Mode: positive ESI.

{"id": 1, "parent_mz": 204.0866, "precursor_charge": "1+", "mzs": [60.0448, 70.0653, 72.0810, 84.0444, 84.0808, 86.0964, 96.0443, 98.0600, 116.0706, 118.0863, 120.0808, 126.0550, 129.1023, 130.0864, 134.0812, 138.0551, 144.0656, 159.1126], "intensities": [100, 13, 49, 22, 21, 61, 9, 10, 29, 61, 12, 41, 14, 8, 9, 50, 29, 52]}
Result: The ion is C8H14NO5+. Eluted at 26 s.
Peaks:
60.0448 C2H6NO+ (C6H8O4 lost)
70.0653 C4H8N+ (C4H6O5 lost)
72.0810 C4H10N+ (C4H4O5 lost)
84.0444 C4H6NO+ (C4H8O4 lost)
84.0808 C5H10N+ (C3H4O5 lost)
86.0964 C5H12N+ (C3H2O5 lost)
96.0443 C5H6NO+ (C3H8O4 lost)
98.0600 C5H8NO+ (C3H6O4 lost)
116.0706 C5H10NO2+ (C3H4O3 lost)
118.0863 C5H12NO2+ (C3H2O3 lost)
126.0550 C6H8NO2+ (C2H6O3 lost)
130.0864 C6H12NO2+ (C2H2O3 lost)
134.0812 C5H12NO3+ (C3H2O2 lost)
138.0551 C7H8NO2+ (CH6O3 lost)
144.0656 C6H10NO3+ (C2H4O2 lost)

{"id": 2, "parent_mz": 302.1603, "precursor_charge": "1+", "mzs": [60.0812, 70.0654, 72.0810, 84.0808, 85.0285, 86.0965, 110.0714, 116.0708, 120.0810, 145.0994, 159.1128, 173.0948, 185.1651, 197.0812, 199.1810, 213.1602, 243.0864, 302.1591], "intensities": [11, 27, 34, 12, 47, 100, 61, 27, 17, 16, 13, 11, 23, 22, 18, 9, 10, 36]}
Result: [M+H]+ of CAR 7:2;O2, C14H23NO6 (rule-based lipid annotation). Eluted at 66 s.
Peaks:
60.0812 C3H10N+
70.0654 C4H8N+
72.0810 C4H10N+
84.0808 C5H10N+
85.0285 C4H5O2+
86.0965 C5H12N+
116.0708 C5H10NO2+ (C9H14O4 lost)
120.0810 C8H10N+ (C6H14O6 lost)
173.0948 C12H13O+ (C2H11NO5 lost)
197.0812 C10H13O4+ (C4H11NO2 lost)
243.0864 C11H15O6+ (C3H9N lost)
302.1591 C14H24NO6+ precursor

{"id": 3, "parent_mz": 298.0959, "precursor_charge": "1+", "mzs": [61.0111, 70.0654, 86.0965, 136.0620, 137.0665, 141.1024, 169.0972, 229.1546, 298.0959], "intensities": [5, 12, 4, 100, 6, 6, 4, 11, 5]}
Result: C11H15N5O3S, [M+H]+: 5'-methylthioadenosine or an isomer (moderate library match). CSCC1OC(n2cnc3c(N)ncnc32)C(O)C1O. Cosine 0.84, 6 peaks. Eluted at 68 s.
Peaks:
61.0111 C2H5S+
136.0620 C5H6N5+ (C6H10O3S lost)
298.0959 C11H16N5O3S+ precursor

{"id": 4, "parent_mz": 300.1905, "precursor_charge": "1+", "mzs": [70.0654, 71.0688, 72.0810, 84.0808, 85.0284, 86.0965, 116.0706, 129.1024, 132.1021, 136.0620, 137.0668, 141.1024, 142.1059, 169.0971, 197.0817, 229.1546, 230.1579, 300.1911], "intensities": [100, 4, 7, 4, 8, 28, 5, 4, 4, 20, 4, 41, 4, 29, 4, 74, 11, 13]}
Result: Level 3: related to the [M+H]+ ion of diprotin A, CCC(C)C(N)C(=O)N1CCCC1C(=O)NC(C(=O)O)C(C)CC, with -C3H6 (-42.0470 Da). 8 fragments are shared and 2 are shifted. Formula C14H25N3O4, [M+H]+. The scaffold is a hypothesis. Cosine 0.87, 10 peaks. Eluted at 70 s.
Peaks:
70.0654 C4H8N+
72.0810 C4H10N+
84.0808 C5H10N+
86.0965 C5H12N+
116.0706 C5H10NO2+ (C9H16N2O2 lost)
129.1024 C6H13N2O+ (C8H13NO3 lost)
132.1021 C6H14NO2+ (C8H12N2O2 lost)
141.1024 C7H13N2O+ (C7H13NO3 lost)
169.0971 C8H13N2O2+ (C6H13NO2 lost)
229.1546 C11H21N2O3+ (C3H5NO lost)
300.1911 C14H26N3O4+ precursor

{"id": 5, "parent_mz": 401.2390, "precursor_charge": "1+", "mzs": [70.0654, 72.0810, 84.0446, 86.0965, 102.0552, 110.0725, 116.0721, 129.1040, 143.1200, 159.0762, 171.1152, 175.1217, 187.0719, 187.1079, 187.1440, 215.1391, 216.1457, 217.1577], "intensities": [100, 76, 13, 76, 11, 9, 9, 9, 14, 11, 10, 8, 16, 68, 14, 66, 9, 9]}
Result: Ion C18H33N4O6+, likely [M+H]+ of C18H32N4O6; structure open. Eluted at 81 s.
Peaks:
70.0654 C4H8N+
72.0810 C4H10N+
84.0446 C4H6NO+
86.0965 C5H12N+
102.0552 C4H8NO2+
159.0762 C6H11N2O3+
175.1217 C11H15N2+
187.0719 C7H11N2O4+
187.1079 C8H15N2O3+
187.1440 C9H19N2O2+
215.1391 C10H19N2O3+ (C8H14N2O3 lost)
217.1577 C15H21O+ (C3H12N4O5 lost)
Structure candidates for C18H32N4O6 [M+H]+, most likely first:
CC(C)CC(N)C(=O)NC(C(=O)N1CCCC1C(=O)NC(C)C(=O)O)C(C)O (in silico) 0.07
CCC(C)C(N)C(=O)NC(C(=O)N1CCCC1C(=O)NC(C)C(=O)O)C(C)O (in silico) 0.03
not listed 0.90

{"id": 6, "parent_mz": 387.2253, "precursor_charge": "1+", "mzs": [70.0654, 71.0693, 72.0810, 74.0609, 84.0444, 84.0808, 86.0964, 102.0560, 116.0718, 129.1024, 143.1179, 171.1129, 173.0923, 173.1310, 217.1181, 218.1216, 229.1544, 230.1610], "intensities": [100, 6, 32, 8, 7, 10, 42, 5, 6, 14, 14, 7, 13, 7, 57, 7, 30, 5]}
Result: Ion C17H31N4O6+, likely [M+H]+ of C17H30N4O6; structure open. Eluted at 90 s.
Peaks:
70.0654 C4H8N+
72.0810 C4H10N+
74.0609 C3H8NO+
84.0444 C4H6NO+
84.0808 C5H10N+
86.0964 C5H12N+
102.0560 C4H8NO2+
116.0718 C5H10NO2+
129.1024 C6H13N2O+
143.1179 C7H15N2O+
171.1129 C8H15N2O2+
173.0923 C7H13N2O3+
217.1181 C9H17N2O4+ (C8H14N2O2 lost)
229.1544 C11H21N2O3+ (C6H10N2O3 lost)
Structure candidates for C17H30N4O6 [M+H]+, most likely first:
CCC(C)C(NC(=O)CN)C(=O)N1CCCC1C(=O)NC(C(=O)O)C(C)O (in silico) 0.07
CC(C)CC(NC(=O)CN)C(=O)N1CCCC1C(=O)NC(C(=O)O)C(C)O (in silico) 0.03
not listed 0.90

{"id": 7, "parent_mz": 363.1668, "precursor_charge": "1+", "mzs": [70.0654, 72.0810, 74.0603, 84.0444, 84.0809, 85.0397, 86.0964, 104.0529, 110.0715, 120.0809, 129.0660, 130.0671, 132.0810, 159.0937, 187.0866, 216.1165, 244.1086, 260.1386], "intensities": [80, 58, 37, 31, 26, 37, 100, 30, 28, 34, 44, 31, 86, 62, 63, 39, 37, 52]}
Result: Ion C17H23N4O5+, likely [M+H]+ of C17H22N4O5; structure open. Eluted at 100 s.
Peaks:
70.0654 C4H8N+
72.0810 C4H10N+
74.0603 C3H8NO+
84.0444 C4H6NO+
84.0809 C5H10N+
85.0397 C3H5N2O+
86.0964 C5H12N+
110.0715 C5H8N3+
120.0809 C8H10N+
129.0660 C5H9N2O2+
132.0810 C9H10N+
187.0866 C11H11N2O+ (C6H12N2O4 lost)
244.1086 C13H14N3O2+ (C4H9NO3 lost)
260.1386 C14H18N3O2+ (C3H5NO3 lost)

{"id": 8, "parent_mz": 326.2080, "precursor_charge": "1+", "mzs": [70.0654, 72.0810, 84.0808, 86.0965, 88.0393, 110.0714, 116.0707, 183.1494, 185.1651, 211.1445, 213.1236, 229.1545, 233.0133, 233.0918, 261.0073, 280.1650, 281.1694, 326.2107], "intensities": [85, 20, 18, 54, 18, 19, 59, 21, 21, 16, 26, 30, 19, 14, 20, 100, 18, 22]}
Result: Ion C16H28N3O4+, likely [M+H]+ of C16H27N3O4; structure open. Eluted at 100 s.
Peaks:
70.0654 C4H8N+
72.0810 C4H10N+
84.0808 C5H10N+
86.0965 C5H12N+
88.0393 C3H6NO2+
110.0714 C5H8N3+
116.0707 C5H10NO2+
183.1494 C10H19N2O+ (C6H9NO3 lost)
185.1651 C10H21N2O+ (C6H7NO3 lost)
211.1445 C11H19N2O2+ (C5H9NO2 lost)
213.1236 C10H17N2O3+ (C6H11NO lost)
229.1545 C11H21N2O3+ (C5H7NO lost)
280.1650 C14H22N3O3+ (C2H6O lost)
326.2107 C16H28N3O4+ precursor
Structure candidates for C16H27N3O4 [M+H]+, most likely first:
Ile-Pro-Pro, CCC(C)C(N)C(=O)N1CCCC1C(=O)N1CCCC1C(=O)O 0.10
Leu-Pro-Pro, CC(C)CC(N)C(=O)N1CCCC1C(=O)N1CCCC1C(=O)O 0.05
Pro-Ile-Pro, CCC(C)C(NC(=O)C1CCCN1)C(=O)N1CCCC1C(=O)O 0.04
not listed 0.81

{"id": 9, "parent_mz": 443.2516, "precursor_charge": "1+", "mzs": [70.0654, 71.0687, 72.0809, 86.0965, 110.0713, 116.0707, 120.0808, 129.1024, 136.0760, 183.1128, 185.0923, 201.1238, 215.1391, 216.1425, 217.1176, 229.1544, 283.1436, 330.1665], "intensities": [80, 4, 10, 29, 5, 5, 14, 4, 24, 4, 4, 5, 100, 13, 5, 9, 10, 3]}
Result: Ion C20H35N4O7+, likely [M+H]+ of C20H34N4O7; structure open. Eluted at 109 s.
Peaks:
70.0654 C4H8N+
72.0809 C4H10N+
86.0965 C5H12N+
110.0713 C5H8N3+
116.0707 C5H10NO2+
120.0808 C8H10N+
136.0760 C8H10NO+
201.1238 C9H17N2O3+
215.1391 C10H19N2O3+
217.1176 C9H17N2O4+
229.1544 C11H21N2O3+
283.1436 C17H19N2O2+ (C3H16N2O5 lost)

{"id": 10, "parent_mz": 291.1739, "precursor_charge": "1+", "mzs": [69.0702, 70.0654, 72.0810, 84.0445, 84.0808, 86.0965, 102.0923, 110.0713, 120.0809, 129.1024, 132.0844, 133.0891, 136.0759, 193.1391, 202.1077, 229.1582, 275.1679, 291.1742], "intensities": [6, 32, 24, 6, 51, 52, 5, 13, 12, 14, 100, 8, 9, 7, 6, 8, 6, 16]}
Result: Ion C13H27N2O3S+, likely [M+H]+ of C13H26N2O3S; structure open. Class: Carboxylic acids and derivatives. Eluted at 116 s.
Peaks:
69.0702 C5H9+
70.0654 C4H8N+
72.0810 C4H10N+
84.0445 C4H6NO+
84.0808 C5H10N+
86.0965 C5H12N+
102.0923 C5H12NO+ (C8H15NO2S lost)
120.0809 C8H10N+ (C5H17NO3S lost)
129.1024 C6H13N2O+ (C7H14O2S lost)
132.0844 C6H14NS+ (C7H13NO3 lost)
136.0759 C8H10NO+ (C5H17NO2S lost)
291.1742 C13H27N2O3S+ precursor

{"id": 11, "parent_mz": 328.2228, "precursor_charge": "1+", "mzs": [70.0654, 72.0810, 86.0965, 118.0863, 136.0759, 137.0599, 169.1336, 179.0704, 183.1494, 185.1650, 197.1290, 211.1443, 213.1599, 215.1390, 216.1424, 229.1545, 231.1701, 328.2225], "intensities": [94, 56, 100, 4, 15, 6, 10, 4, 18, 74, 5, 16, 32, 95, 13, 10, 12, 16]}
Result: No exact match. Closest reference: diprotin A, CCC(C)C(N)C(=O)N1CCCC1C(=O)NC(C(=O)O)C(C)CC ([M+H]+ 342.2387), shifted by -14.0157 (-CH2). (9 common, 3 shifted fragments) That gives C16H29N3O4 ([M+H]+). The formula is firmer than the structure. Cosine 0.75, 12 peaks. Eluted at 122 s.
Peaks:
70.0654 C4H8N+
72.0810 C4H10N+
86.0965 C5H12N+
118.0863 C5H12NO2+
169.1336 C9H17N2O+ (C7H13NO3 lost)
183.1494 C10H19N2O+ (C6H11NO3 lost)
197.1290 C10H17N2O2+ (C6H13NO2 lost)
211.1443 C11H19N2O2+ (C5H11NO2 lost)
215.1390 C10H19N2O3+ (C6H11NO lost)
229.1545 C11H21N2O3+ (C5H9NO lost)
328.2225 C16H30N3O4+ precursor

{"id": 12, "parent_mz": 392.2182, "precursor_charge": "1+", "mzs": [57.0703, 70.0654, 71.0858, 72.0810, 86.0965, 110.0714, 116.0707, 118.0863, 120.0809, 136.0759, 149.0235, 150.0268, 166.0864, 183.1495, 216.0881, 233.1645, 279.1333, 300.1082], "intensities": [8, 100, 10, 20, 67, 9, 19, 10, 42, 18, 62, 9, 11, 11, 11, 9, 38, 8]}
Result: Ion C20H30N3O5+, likely [M+H]+ of C20H29N3O5; structure open. Eluted at 123 s.
Peaks:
57.0703 C4H9+
70.0654 C4H8N+
71.0858 C5H11+
72.0810 C4H10N+
86.0965 C5H12N+
110.0714 C5H8N3+
116.0707 C5H10NO2+
118.0863 C5H12NO2+
120.0809 C8H10N+
136.0759 C8H10NO+
149.0235 C8H5O3+
166.0864 C9H12NO2+
183.1495 C10H19N2O+
216.0881 C9H14NO5+ (C11H16N2 lost)
233.1645 C14H21N2O+ (C6H9NO4 lost)
279.1333 C14H19N2O4+ (C6H11NO lost)
Structure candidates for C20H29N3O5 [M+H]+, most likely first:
Leu-Pro-Tyr, CC(C)CC(N)C(=O)N1CCCC1C(=O)NC(Cc1ccc(O)cc1)C(=O)O 0.06
Ile-Pro-Tyr, CCC(C)C(N)C(=O)N1CCCC1C(=O)NC(Cc1ccc(O)cc1)C(=O)O 0.03
Leu-Tyr-Pro, CC(C)CC(N)C(=O)NC(Cc1ccc(O)cc1)C(=O)N1CCCC1C(=O)O 0.03
not listed 0.88

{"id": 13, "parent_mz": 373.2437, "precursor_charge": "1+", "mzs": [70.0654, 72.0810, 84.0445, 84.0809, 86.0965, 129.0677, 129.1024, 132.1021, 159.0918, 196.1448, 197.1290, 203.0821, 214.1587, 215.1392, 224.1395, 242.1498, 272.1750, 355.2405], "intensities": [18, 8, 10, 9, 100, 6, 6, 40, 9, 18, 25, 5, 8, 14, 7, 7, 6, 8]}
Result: The ion is C17H33N4O5+. This ion alone may not settle the call. Eluted at 135 s.
Peaks:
70.0654 C4H8N+
72.0810 C4H10N+
84.0445 C4H6NO+
84.0809 C5H10N+
86.0965 C5H12N+
129.1024 C6H13N2O+
132.1021 C6H14NO2+
159.0918 C10H11N2+
196.1448 C10H18N3O+ (C7H15NO4 lost)
197.1290 C10H17N2O2+ (C7H16N2O3 lost)
203.0821 C11H11N2O2+ (C6H22N2O3 lost)
214.1587 C15H20N+ (C2H13N3O5 lost)
215.1392 C10H19N2O3+ (C7H14N2O2 lost)
224.1395 C11H18N3O2+ (C6H15NO3 lost)
242.1498 C11H20N3O3+ (C6H13NO2 lost)
272.1750 C16H22N3O+ (CH11NO4 lost)

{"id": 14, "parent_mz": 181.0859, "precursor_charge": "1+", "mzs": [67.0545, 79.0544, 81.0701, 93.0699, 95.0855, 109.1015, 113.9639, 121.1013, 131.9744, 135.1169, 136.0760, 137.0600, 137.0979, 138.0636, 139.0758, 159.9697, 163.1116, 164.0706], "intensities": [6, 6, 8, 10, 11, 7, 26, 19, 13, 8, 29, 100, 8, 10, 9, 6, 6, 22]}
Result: Ion C10H13O3+, likely [M+H]+ of C10H12O3; structure open. Class: Phenols. Eluted at 136 s.
Peaks:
67.0545 C5H7+ (C5H6O3 lost)
79.0544 C6H7+ (C4H6O3 lost)
81.0701 C6H9+ (C4H4O3 lost)
93.0699 C7H9+ (C3H4O3 lost)
95.0855 C7H11+ (C3H2O3 lost)
109.1015 C8H13+ (C2O3 lost)
137.0600 C8H9O2+ (C2H4O lost)
139.0758 C8H11O2+ (C2H2O lost)

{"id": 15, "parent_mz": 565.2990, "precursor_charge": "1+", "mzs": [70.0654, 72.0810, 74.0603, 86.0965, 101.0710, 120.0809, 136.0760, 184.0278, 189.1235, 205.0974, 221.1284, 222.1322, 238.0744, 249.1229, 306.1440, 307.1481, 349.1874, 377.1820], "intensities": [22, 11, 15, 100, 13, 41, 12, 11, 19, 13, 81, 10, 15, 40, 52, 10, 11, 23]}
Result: Ion C26H41N6O8+, likely [M+H]+ of C26H40N6O8; structure open. Eluted at 141 s.
Peaks:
70.0654 C4H8N+
72.0810 C4H10N+
74.0603 C3H8NO+
86.0965 C5H12N+
101.0710 C4H9N2O+
120.0809 C8H10N+
136.0760 C8H10NO+
189.1235 C8H17N2O3+
205.0974 C11H13N2O2+
221.1284 C12H17N2O2+
249.1229 C13H17N2O3+
306.1440 C15H20N3O4+
377.1820 C18H25N4O5+ (C8H16N2O3 lost)

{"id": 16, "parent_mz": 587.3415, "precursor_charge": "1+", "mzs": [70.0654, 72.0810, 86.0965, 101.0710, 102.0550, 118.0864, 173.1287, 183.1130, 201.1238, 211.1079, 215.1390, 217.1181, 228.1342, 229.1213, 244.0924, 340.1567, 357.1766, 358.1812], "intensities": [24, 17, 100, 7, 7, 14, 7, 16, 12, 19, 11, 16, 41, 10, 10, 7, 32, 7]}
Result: Ion C26H47N6O9+, likely [M+H]+ of C26H46N6O9; structure open. Eluted at 145 s.
Peaks:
70.0654 C4H8N+
72.0810 C4H10N+
86.0965 C5H12N+
101.0710 C4H9N2O+
102.0550 C4H8NO2+
118.0864 C5H12NO2+
173.1287 C8H17N2O2+
183.1130 C9H15N2O2+
201.1238 C9H17N2O3+
211.1079 C10H15N2O3+
215.1390 C10H19N2O3+
228.1342 C10H18N3O3+
244.0924 C9H14N3O5+
357.1766 C15H25N4O6+

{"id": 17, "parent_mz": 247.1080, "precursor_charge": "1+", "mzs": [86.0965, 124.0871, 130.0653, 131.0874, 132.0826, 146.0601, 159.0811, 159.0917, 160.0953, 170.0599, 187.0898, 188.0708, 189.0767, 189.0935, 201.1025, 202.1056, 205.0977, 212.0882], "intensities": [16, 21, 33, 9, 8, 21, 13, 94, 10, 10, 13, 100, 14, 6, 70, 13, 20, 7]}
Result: [M+H]+ of C13H14N2O3. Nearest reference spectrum N-Acetyltryptophan, CC(O)=NC(Cc1c[nH]c2ccccc12)C(=O)O; the fit is partial, so an isomer is as likely. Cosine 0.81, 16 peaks. Eluted at 155 s.
Peaks:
130.0653 C9H8N+ (C4H7NO3 lost)
146.0601 C9H8NO+ (C4H7NO2 lost)
159.0917 C10H11N2+ (C3H4O3 lost)
170.0599 C11H8NO+ (C2H7NO2 lost)
188.0708 C11H10NO2+ (C2H5NO lost)
201.1025 C12H13N2O+ (CH2O2 lost)
205.0977 C11H13N2O2+ (C2H2O lost)

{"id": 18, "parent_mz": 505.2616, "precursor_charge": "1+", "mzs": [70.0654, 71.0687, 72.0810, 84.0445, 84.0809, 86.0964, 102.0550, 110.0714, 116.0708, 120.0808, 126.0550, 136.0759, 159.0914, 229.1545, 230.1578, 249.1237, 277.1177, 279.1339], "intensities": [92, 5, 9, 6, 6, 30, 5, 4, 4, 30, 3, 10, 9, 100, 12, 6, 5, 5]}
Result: Ion C25H37N4O7+, likely [M+H]+ of C25H36N4O7; structure open. Eluted at 156 s.
Peaks:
70.0654 C4H8N+
72.0810 C4H10N+
84.0445 C4H6NO+
84.0809 C5H10N+
86.0964 C5H12N+
102.0550 C4H8NO2+
110.0714 C5H8N3+
116.0708 C5H10NO2+
120.0808 C8H10N+
136.0759 C8H10NO+
159.0914 C10H11N2+
229.1545 C11H21N2O3+
249.1237 C13H17N2O3+
277.1177 C14H17N2O4+
279.1339 C14H19N2O4+

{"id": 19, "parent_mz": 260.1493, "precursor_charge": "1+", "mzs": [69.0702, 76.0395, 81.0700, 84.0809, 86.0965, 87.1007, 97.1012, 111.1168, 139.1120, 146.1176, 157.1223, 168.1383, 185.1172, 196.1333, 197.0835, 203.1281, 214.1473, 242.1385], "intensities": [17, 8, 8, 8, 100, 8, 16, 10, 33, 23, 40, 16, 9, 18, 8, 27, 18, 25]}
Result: Ion C12H22NO5+, likely [M+H]+ of C12H21NO5; structure open. Eluted at 156 s.
Peaks:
69.0702 C5H9+ (C7H13NO5 lost)
76.0395 C2H6NO2+ (C10H16O3 lost)
81.0700 C6H9+ (C6H13NO5 lost)
84.0809 C5H10N+ (C7H12O5 lost)
86.0965 C5H12N+ (C7H10O5 lost)
97.1012 C7H13+ (C5H9NO5 lost)
111.1168 C8H15+ (C4H7NO5 lost)
139.1120 C9H15O+ (C3H7NO4 lost)
146.1176 C7H16NO2+ (C5H6O3 lost)
157.1223 C9H17O2+ (C3H5NO3 lost)
168.1383 C10H18NO+ (C2H4O4 lost)
185.1172 C10H17O3+ (C2H5NO2 lost)
196.1333 C11H18NO2+ (CH2O2 + H2O lost)
203.1281 C10H19O4+ (C2H3NO lost)
242.1385 C12H20NO4+ (H2O lost)
Structure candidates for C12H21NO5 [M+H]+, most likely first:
10-(carboxymethylamino)-10-oxodecanoic acid, O=C(O)CCCCCCCCC(=O)NCC(=O)O 0.23
not listed 0.77

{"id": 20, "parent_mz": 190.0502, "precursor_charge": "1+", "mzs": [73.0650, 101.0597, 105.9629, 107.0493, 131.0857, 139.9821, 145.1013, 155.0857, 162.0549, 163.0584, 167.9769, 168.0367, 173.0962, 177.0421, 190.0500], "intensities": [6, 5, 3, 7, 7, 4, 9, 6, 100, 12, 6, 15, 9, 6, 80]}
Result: Ion C10H8NO3+, likely [M+H]+ of C10H7NO3; structure open. Eluted at 166 s.
Peaks:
107.0493 C7H7O+ (C3HNO2 lost)
162.0549 C9H8NO2+ (CO lost)
190.0500 C10H8NO3+ precursor
Structure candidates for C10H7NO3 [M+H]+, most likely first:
Kynurenic acid, O=C(O)c1cc(=O)c2ccccc2[nH]1 0.10
8-hydroxy-2-quinolinecarboxylic acid, O=C(O)c1ccc2cccc(O)c2n1 0.08
(8-hydroxyquinolin-2-yl) formate, O=COc1ccc2cccc(O)c2n1 0.07
not listed 0.75

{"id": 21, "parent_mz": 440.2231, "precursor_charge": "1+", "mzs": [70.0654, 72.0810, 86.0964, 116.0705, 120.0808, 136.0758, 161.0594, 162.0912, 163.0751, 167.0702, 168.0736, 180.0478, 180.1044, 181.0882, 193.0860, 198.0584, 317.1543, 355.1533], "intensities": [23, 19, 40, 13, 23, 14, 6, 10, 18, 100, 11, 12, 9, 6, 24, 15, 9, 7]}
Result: The ion is C22H34NO8+. Eluted at 169 s.
Peaks:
161.0594 C10H9O2+
162.0912 C10H12NO+
163.0751 C10H11O2+
167.0702 C9H11O3+
193.0860 C11H13O3+
355.1533 C21H23O5+ (CH11NO3 lost)

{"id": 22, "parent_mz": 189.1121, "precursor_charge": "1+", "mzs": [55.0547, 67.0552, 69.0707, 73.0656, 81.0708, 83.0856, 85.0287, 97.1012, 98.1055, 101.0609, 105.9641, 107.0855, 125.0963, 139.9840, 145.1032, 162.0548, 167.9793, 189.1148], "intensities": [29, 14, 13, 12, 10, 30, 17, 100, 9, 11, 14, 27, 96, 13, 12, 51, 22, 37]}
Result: Ion C9H17O4+, likely [M+H]+ of C9H16O4; structure open. Eluted at 170 s.
Peaks:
55.0547 C4H7+ (C5H10O4 lost)
67.0552 C5H7+ (C4H10O4 lost)
69.0707 C5H9+ (C4H8O4 lost)
73.0656 C4H9O+ (C5H8O3 lost)
81.0708 C6H9+ (C3H8O4 lost)
83.0856 C6H11+ (C3H6O4 lost)
85.0287 C4H5O2+ (C5H12O2 lost)
97.1012 C7H13+ (C2H4O4 lost)
101.0609 C5H9O2+ (C4H8O2 lost)
107.0855 C8H11+ (CH6O4 lost)
125.0963 C8H13O+ (CH2O2 + H2O lost)
Structure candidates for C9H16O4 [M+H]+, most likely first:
Azelaic acid, O=C(O)CCCCCCCC(=O)O 0.48
3-ethylheptanedioic acid, CCC(CCCC(=O)O)CC(=O)O 0.03
3,4-dimethylheptanedioic acid, CC(CCC(=O)O)C(C)CC(=O)O 0.03
not listed 0.46

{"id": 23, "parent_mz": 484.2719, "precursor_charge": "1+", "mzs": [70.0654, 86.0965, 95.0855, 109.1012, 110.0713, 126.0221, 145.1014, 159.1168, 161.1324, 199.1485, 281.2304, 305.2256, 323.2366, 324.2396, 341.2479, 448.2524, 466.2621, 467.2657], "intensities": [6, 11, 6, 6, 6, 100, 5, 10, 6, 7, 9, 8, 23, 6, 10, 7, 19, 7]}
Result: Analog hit: taurohyocholic acid | CC(CCC(=O)NCCS(=O)(=O)O)C1CCC2C3C(O)C(O)C4CC(O)CCC4(C)C3CCC12C | [M+H-H2O]+ | delta -14.0157 | -CH2. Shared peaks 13, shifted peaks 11. Ion formula C25H42NO6S+. The scaffold is a hypothesis. Eluted at 175 s.
Peaks:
95.0855 C7H11+
109.1012 C8H13+
126.0221 C2H8NO3S+
145.1014 C11H13+
159.1168 C12H15+
161.1324 C12H17+
199.1485 C15H19+
305.2256 C23H29+ (C2H13NO6S lost)
323.2366 C23H31O+ (C2H11NO5S lost)
341.2479 C23H33O2+ (C2H9NO4S lost)
448.2524 C25H38NO4S+ (2 H2O lost)
466.2621 C25H40NO5S+ (H2O lost)

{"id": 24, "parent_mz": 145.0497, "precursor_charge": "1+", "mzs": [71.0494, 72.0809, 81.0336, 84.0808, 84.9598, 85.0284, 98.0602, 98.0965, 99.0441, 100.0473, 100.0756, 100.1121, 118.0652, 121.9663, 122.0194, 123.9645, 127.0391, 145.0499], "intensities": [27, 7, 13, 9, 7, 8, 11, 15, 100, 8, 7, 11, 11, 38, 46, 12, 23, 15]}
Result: The ion is C6H9O4+. Eluted at 179 s.
Peaks:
71.0494 C4H7O+ (C2H2O3 lost)
81.0336 C5H5O+ (CH2O2 + H2O lost)
85.0284 C4H5O2+ (C2H4O2 lost)
99.0441 C5H7O2+ (CH2O2 lost)
127.0391 C6H7O3+ (H2O lost)
145.0499 C6H9O4+ precursor

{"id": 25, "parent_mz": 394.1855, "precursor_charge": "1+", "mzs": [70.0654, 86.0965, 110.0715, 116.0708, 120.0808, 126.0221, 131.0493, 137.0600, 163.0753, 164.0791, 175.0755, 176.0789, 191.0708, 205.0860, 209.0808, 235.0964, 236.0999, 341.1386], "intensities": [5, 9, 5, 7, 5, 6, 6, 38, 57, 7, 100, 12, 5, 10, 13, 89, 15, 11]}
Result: Ion C20H28NO7+, likely [M+NH4]+ of C20H24O7; structure open. Eluted at 181 s.
Peaks:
131.0493 C9H7O+
137.0600 C8H9O2+
163.0753 C10H11O2+
175.0755 C11H11O2+
191.0708 C11H11O3+
205.0860 C12H13O3+ (C8H15NO4 lost)
209.0808 C11H13O4+ (C9H15NO3 lost)
235.0964 C13H15O4+ (C7H13NO3 lost)
341.1386 C20H21O5+ (2 H2O + NH3 lost)

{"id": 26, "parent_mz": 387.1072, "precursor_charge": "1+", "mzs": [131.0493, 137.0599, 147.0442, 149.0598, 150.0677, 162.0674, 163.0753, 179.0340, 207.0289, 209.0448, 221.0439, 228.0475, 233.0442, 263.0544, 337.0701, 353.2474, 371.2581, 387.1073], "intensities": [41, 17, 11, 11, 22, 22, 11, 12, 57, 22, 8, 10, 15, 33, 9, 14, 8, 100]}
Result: [M+H]+ of C20H18O8: Cleomiscosin A, COc1cc(C2Oc3c(OC)cc4ccc(=O)oc4c3OC2CO)ccc1O, or an isomer much like it. Class: Coumarinolignans. Eluted at 203 s.
Peaks:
131.0493 C9H7O+
137.0599 C8H9O2+
147.0442 C9H7O2+
149.0598 C9H9O2+
163.0753 C10H11O2+
179.0340 C9H7O4+
207.0289 C10H7O5+ (C10H12O3 lost)
209.0448 C10H9O5+ (C10H10O3 lost)
221.0439 C11H9O5+ (C9H10O3 lost)
233.0442 C12H9O5+ (C8H10O3 lost)
263.0544 C13H11O6+ (C7H8O2 lost)
337.0701 C19H13O6+ (CH6O2 lost)
387.1073 C20H19O8+ precursor
Structure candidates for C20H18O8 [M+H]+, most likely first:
Cleomiscosin B, COc1cc(C2Oc3c(c(OC)cc4ccc(=O)oc34)OC2CO)ccc1O 0.13
Cleomiscosin A, COc1cc(C2Oc3c(OC)cc4ccc(=O)oc4c3OC2CO)ccc1O 0.12
not listed 0.75

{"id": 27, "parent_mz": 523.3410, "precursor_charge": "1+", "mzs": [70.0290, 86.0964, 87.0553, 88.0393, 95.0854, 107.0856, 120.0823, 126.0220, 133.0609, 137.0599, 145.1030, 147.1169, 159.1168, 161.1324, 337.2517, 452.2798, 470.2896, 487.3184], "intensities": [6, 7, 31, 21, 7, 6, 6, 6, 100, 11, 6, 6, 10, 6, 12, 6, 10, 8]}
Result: Ion C28H47N2O7+, likely [M+H]+ of C28H46N2O7; structure open. Eluted at 204 s.
Peaks:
70.0290 C3H4NO+
86.0964 C5H12N+
87.0553 C3H7N2O+
88.0393 C3H6NO2+
95.0854 C7H11+
107.0856 C8H11+
133.0609 C4H9N2O3+
137.0599 C8H9O2+
147.1169 C11H15+
159.1168 C12H15+
161.1324 C12H17+
452.2798 C28H38NO4+ (H9NO3 lost)
470.2896 C28H40NO5+ (2 H2O + NH3 lost)
487.3184 C28H43N2O5+ (2 H2O lost)

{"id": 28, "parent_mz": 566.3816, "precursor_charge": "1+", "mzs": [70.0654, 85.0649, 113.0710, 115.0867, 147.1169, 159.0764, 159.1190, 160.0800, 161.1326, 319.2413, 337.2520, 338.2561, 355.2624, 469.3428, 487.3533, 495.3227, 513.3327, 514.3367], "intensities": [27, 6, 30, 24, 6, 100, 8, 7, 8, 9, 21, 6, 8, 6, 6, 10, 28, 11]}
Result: Ion C30H52N3O7+, likely [M+H]+ of C30H51N3O7; structure open. Class: Steroids and steroid derivatives. Eluted at 207 s.
Peaks:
70.0654 C4H8N+
85.0649 C5H9O+
113.0710 C5H9N2O+
115.0867 C5H11N2O+
147.1169 C11H15+
159.0764 C6H11N2O3+
161.1326 C12H17+
355.2624 C24H35O2+
469.3428 C29H45N2O3+ (CH7NO4 lost)
487.3533 C29H47N2O4+ (CH5NO3 lost)
495.3227 C30H43N2O4+ (H9NO3 lost)
513.3327 C30H45N2O5+ (2 H2O + NH3 lost)
Structure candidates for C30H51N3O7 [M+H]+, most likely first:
Citrulline-gMCA, CC(CCC(=O)NC(CCCNC(N)=O)C(=O)O)C1CCC2C3C(O)C(O)C4CC(O)CCC4(C)C3CCC12C (in silico) 0.15
not listed 0.85

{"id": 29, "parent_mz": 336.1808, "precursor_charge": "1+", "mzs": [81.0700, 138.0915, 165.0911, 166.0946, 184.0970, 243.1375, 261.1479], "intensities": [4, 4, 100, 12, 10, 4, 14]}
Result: Ion C18H26NO5+, likely [M+H]+ of C18H25NO5; structure open. Class: Carboxylic acids and derivatives. Eluted at 208 s.
Peaks:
165.0911 C10H13O2+ (C8H13NO3 lost)
184.0970 C9H14NO3+ (C9H12O2 lost)
261.1479 C16H21O3+ (C2H5NO2 lost)
Structure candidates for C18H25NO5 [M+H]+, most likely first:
alpha-CEHC glycine, Cc1c(C)c2c(c(C)c1O)CCC(C)(CCC(=O)NCC(=O)O)O2 0.47
not listed 0.53

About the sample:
Source: Mus musculus
MS platform: Q-Exactive
Preparation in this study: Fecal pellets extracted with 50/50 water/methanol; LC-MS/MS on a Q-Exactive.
Time: collection 11
Latitude and longitude as deposited: 32.84 N, 117.26 W
Dose: 8 weeks
Genotype: LDLR knockout
Material: feces
Treatment: room air control
Extract: 50/50 water/methanol
Setting: On counter
Medium: high-fat diet
Cage: 3
Study: Mouse Fecal Metabolites
